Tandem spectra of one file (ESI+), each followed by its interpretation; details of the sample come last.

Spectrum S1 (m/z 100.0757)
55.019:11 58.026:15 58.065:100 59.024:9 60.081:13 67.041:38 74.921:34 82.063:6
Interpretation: Ion formula C5H10NO+; adduct and structure open. (p = 0.96). Observed at 0.3 min.
Structure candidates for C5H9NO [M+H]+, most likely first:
- 1-(cyclopropylamino)ethenol, C=C(O)NC1CC1 0.13
- N-(oxiran-2-yl)propan-1-imine, CCC=NC1CO1 0.05
- N-ethylprop-2-en-1-imine oxide, C=CC=[N+]([O-])CC 0.05
- N-prop-2-enylacetamide, C=CCNC(C)=O 0.03
- other 0.74
Peaks:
- 58.065 C3H8N+ (loss of C2H2O)
- 55.019 C3H3O+ (loss of C2H7N)

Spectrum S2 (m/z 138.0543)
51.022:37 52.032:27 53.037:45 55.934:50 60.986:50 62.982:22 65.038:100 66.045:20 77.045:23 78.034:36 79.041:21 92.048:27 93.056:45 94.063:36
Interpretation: Ion formula C7H8NO2+; adduct and structure open. Class: Pyridines and derivatives. (p = 1.00). Observed at 1.7 min.
Peaks:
- 92.048 C6H6N+ (loss of CH2O2)
- 78.034 C5H4N+ (loss of C2H4O2)
- 65.038 C5H5+ (loss of C2H3NO2)
- 53.037 C4H5+ (loss of C3H3NO2)
- 51.022 C4H3+ (loss of C3H5NO2)

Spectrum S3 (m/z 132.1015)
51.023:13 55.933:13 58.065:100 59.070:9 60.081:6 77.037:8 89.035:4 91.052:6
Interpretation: Ion formula C6H14NO2+; adduct and structure open. Class: Carboxylic acids and derivatives. (p = 1.00). Observed at 1.8 min.
Peaks:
- 60.081 C3H10N+ (loss of C3H4O2)
- 58.065 C3H8N+ (loss of C3H6O2)
- 51.023 C4H3+ (loss of C2H11NO2)

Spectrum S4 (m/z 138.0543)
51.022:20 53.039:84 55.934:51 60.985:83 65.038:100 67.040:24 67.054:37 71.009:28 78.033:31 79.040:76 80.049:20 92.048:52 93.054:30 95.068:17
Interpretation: Ion formula C7H8NO2+; adduct and structure open. Class: Pyridines and derivatives. (p = 1.00). Observed at 1.7 min.
Peaks:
- 92.048 C6H6N+ (loss of CH2O2)
- 80.049 C5H6N+ (loss of C2H2O2)
- 78.033 C5H4N+ (loss of C2H4O2)
- 67.054 C5H7+ (loss of C2HNO2)
- 65.038 C5H5+ (loss of C2H3NO2)
- 53.039 C4H5+ (loss of C3H3NO2)
- 51.022 C4H3+ (loss of C3H5NO2)

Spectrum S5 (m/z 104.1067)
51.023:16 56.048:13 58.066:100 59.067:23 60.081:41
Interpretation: Ion formula C5H14NO+; adduct and structure open. Class: Organonitrogen compounds. (p = 1.00). Observed at 0.3 min.
Peaks:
- 60.081 C3H10N+ (loss of C2H4O)
- 58.066 C3H8N+ (loss of C2H6O)

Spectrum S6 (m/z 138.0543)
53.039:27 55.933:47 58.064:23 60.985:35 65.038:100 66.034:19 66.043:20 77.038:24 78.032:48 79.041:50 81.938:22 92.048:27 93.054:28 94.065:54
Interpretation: Ion formula C7H8NO2+; adduct and structure open. (p = 1.00). Observed at 1.8 min.
Peaks:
- 94.065 C6H8N+ (loss of CO2)
- 92.048 C6H6N+ (loss of CH2O2)
- 78.032 C5H4N+ (loss of C2H4O2)
- 77.038 C6H5+ (loss of CH3NO2)
- 66.034 C4H4N+ (loss of C3H4O2)
- 65.038 C5H5+ (loss of C2H3NO2)
- 53.039 C4H5+ (loss of C3H3NO2)

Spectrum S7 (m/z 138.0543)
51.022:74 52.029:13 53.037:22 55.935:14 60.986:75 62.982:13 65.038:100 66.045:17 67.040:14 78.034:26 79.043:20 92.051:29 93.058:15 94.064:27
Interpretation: Ion formula C7H8NO2+; adduct and structure open. Class: Pyridines and derivatives. (p = 1.00). Observed at 1.4 min.
Peaks:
- 94.064 C6H8N+ (loss of CO2)
- 78.034 C5H4N+ (loss of C2H4O2)
- 65.038 C5H5+ (loss of C2H3NO2)
- 53.037 C4H5+ (loss of C3H3NO2)
- 51.022 C4H3+ (loss of C3H5NO2)

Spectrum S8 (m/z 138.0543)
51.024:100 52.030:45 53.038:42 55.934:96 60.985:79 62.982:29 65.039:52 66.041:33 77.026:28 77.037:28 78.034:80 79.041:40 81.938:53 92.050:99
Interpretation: Ion formula C7H8NO2+; adduct and structure open. (p = 1.00). Observed at 0.1 min.
Peaks:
- 92.050 C6H6N+ (loss of CH2O2)
- 78.034 C5H4N+ (loss of C2H4O2)
- 77.037 C6H5+ (loss of CH3NO2)
- 65.039 C5H5+ (loss of C2H3NO2)
- 53.038 C4H5+ (loss of C3H3NO2)
- 51.024 C4H3+ (loss of C3H5NO2)

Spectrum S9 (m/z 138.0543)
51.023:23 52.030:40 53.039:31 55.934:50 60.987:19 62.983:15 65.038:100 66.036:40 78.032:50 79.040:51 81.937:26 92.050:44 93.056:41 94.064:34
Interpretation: Ion formula C7H8NO2+; adduct and structure open. (p = 1.00). Observed at 0.1 min.
Peaks:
- 94.064 C6H8N+ (loss of CO2)
- 92.050 C6H6N+ (loss of CH2O2)
- 78.032 C5H4N+ (loss of C2H4O2)
- 65.038 C5H5+ (loss of C2H3NO2)
- 53.039 C4H5+ (loss of C3H3NO2)
- 51.023 C4H3+ (loss of C3H5NO2)

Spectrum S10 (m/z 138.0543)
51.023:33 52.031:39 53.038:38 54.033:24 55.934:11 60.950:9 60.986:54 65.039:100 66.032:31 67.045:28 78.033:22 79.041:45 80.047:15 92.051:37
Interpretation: Ion formula C7H8NO2+; adduct and structure open. (p = 1.00). Observed at 0.1 min.
Peaks:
- 92.051 C6H6N+ (loss of CH2O2)
- 78.033 C5H4N+ (loss of C2H4O2)
- 66.032 C4H4N+ (loss of C3H4O2)
- 65.039 C5H5+ (loss of C2H3NO2)
- 54.033 C3H4N+ (loss of C4H4O2)
- 53.038 C4H5+ (loss of C3H3NO2)
- 51.023 C4H3+ (loss of C3H5NO2)

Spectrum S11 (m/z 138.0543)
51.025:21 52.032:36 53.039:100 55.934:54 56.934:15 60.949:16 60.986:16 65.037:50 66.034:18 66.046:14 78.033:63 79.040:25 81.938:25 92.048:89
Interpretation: Ion formula C7H8NO2+; adduct and structure open. (p = 1.00). Observed at 0.2 min.
Peaks:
- 92.048 C6H6N+ (loss of CH2O2)
- 78.033 C5H4N+ (loss of C2H4O2)
- 66.034 C4H4N+ (loss of C3H4O2)
- 65.037 C5H5+ (loss of C2H3NO2)
- 53.039 C4H5+ (loss of C3H3NO2)

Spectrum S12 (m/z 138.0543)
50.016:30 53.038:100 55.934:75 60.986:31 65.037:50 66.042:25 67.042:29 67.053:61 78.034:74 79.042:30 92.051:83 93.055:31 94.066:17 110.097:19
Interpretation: Ion formula C7H8NO2+; adduct and structure open. Class: Pyridines and derivatives. (p = 1.00). Observed at 0.1 min.
Peaks:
- 94.066 C6H8N+ (loss of CO2)
- 78.034 C5H4N+ (loss of C2H4O2)
- 67.053 C5H7+ (loss of C2HNO2)
- 65.037 C5H5+ (loss of C2H3NO2)
- 53.038 C4H5+ (loss of C3H3NO2)

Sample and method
Source given for the study: Marine sponges, algae and tunicates
Study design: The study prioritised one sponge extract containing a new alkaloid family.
Material: marine sponge n-BuOH extract
Method: UPLC-QTOF MS/MS, Agilent 6545
Extract: n-BuOH partition of EtOH extract
Dataset: Marine Specimens Lab
Repository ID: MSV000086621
